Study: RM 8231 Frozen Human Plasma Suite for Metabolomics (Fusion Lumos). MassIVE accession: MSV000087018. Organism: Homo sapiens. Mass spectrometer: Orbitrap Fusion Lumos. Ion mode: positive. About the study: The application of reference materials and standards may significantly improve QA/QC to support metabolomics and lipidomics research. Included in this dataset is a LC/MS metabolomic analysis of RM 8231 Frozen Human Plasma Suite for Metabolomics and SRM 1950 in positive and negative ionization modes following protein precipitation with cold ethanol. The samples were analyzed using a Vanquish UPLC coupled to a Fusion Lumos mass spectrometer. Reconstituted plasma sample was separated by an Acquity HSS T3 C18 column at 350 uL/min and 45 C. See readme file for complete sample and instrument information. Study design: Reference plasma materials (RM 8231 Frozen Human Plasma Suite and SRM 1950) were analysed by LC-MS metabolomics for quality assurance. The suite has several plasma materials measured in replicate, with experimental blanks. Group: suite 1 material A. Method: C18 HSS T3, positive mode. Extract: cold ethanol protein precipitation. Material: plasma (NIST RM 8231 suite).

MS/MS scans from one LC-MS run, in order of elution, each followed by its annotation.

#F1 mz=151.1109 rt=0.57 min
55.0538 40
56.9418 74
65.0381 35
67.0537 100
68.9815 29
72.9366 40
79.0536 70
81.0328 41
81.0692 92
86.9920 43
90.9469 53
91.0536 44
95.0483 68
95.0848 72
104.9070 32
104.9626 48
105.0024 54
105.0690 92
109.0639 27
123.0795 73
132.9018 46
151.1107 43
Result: The ion is C10H15O+.
Assigned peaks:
55.0538 C4H7+ loss of C6H8O
65.0381 C5H5+ loss of C5H10O
67.0537 C5H7+ loss of C5H8O
79.0536 C6H7+ loss of C4H8O
81.0328 C5H5O+ loss of C5H10
81.0692 C6H9+ loss of C4H6O
91.0536 C7H7+ loss of C3H8O
95.0483 C6H7O+ loss of C4H8
95.0848 C7H11+ loss of C3H4O
105.0690 C8H9+ loss of C2H6O
109.0639 C7H9O+ loss of C3H6
123.0795 C8H11O+ loss of C2H4
151.1107 C10H15O+ (precursor)

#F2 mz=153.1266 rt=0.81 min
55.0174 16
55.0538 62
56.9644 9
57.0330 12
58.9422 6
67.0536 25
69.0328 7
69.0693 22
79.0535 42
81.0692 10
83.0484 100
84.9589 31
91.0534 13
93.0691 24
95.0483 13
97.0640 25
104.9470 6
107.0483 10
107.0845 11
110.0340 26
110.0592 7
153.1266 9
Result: Likely formula C10H16O ([M+H]+, ion C10H17O+).
Possible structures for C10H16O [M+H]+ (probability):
2,4-Decadienal, CCCCCC=CC=CC=O: 0.26
dec-1-en-4-yn-3-ol, C=CC(O)C#CCCCCC: 0.11
not listed: 0.63
Assigned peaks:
55.0174 C3H3O+ loss of C7H14
55.0538 C4H7+ loss of C6H10O
57.0330 C3H5O+ loss of C7H12
67.0536 C5H7+ loss of C5H10O
69.0328 C4H5O+ loss of C6H12
69.0693 C5H9+ loss of C5H8O
79.0535 C6H7+ loss of C4H10O
81.0692 C6H9+ loss of C4H8O
83.0484 C5H7O+ loss of C5H10
91.0534 C7H7+ loss of C3H10O
93.0691 C7H9+ loss of C3H8O
95.0483 C6H7O+ loss of C4H10
97.0640 C6H9O+ loss of C4H8
107.0845 C8H11+ loss of C2H6O
153.1266 C10H17O+ (precursor)

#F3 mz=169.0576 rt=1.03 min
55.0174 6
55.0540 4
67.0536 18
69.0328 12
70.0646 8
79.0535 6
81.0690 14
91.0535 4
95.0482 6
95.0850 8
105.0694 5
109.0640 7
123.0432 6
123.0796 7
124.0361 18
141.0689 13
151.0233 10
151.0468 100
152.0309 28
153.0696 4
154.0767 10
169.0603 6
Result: Likely formula C5H10N2O3 ([M+Na]+, ion C5H10N2NaO3+). Likely class: Carboxylic acids and derivatives.
Possible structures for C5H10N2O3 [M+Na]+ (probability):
Glutamine, NC(=O)CCC(N)C(=O)O: 0.44
Isoglutamine, NC(=O)C(N)CCC(=O)O: 0.07
6-hydroxypiperazine-2-carboxylic acid, O=C(O)C1CNCC(O)N1: 0.04
not listed: 0.45
Assigned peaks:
55.0174 C3H3O+
55.0540 C4H7+
67.0536 C5H7+
69.0328 C4H5O+
70.0646 C4H8N+ loss of CH2NNaO3
124.0361 C4H7NNaO2+ loss of CH3NO
151.0468 C5H8N2NaO2+ loss of H2O
152.0309 C5H7NNaO3+ loss of NH3
